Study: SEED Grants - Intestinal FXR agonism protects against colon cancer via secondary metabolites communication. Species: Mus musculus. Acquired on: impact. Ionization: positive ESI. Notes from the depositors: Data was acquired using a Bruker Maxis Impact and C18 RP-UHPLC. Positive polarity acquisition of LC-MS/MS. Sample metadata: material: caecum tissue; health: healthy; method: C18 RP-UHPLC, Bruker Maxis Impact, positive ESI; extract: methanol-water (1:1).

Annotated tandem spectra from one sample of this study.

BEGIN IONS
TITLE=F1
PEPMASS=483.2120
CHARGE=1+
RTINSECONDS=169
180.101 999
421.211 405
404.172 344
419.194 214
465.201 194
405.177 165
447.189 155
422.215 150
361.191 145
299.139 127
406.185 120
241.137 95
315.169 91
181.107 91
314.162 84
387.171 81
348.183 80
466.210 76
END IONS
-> Composition C26H31N2O7+; not identified further. Estimated probability 0.92.
Fragment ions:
  180.101 C10H14NO2+
  299.139 C17H19N2O3+
  315.169 C18H23N2O3+
  361.191 C23H25N2O2+
  387.171 C24H23N2O3+ (loss of C2H8O4)
  404.172 C24H24N2O4+•
  406.185 C21H28NO7+ (loss of C5H3N)
  419.194 C22H29NO7+•
  421.211 C25H29N2O4+ (loss of CH2O3)
  447.189 C26H27N2O5+ (loss of 2 H2O)
  465.201 C26H29N2O6+ (loss of H2O)

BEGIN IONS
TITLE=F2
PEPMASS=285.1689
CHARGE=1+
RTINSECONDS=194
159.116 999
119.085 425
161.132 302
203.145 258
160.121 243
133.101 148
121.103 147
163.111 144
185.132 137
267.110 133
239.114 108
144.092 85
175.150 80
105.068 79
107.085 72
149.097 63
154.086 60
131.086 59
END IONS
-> Composition C15H25O5+; not identified further. Estimated probability 1.00.
Fragment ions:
  107.085 C8H11+
  119.085 C9H11+
  131.086 C10H11+
  133.101 C10H13+
  159.116 C12H15+
  161.132 C12H17+
  163.111 C11H15O+
  185.132 C14H17+

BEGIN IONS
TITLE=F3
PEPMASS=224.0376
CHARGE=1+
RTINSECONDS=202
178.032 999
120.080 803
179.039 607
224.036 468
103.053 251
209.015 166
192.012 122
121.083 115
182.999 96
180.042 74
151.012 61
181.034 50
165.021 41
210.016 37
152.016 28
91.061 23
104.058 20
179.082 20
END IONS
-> Likely formula C10H9NO3S ([M+H]+, ion C10H10NO3S+). Estimated probability 0.95.
Fragment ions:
  103.053 C8H7+
  120.080 C8H10N+
  178.032 C9H8NOS+ (loss of CH2O2)
  179.039 C9H9NOS+•
  209.015 C9H7NO3S+•
  224.036 C10H10NO3S+ (precursor)

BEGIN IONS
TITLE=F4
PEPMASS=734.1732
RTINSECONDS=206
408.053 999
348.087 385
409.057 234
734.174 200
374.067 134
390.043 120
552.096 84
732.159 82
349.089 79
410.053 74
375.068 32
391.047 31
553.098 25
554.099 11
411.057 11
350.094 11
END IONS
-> No confident match or formula.

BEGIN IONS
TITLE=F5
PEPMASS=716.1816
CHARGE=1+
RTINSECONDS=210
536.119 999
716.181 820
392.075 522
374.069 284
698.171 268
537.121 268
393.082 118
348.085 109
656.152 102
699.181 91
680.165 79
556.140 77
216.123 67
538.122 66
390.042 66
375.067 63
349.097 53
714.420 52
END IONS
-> Level 4: C41H23F2N7O4 | [M+H]+.
Fragment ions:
  656.152 C40H20F2N5O3+ (loss of CH4N2O)
  680.165 C41H20F2N7O2+ (loss of 2 H2O)
  698.171 C41H22F2N7O3+ (loss of H2O)
  716.181 C41H24F2N7O4+ (precursor)
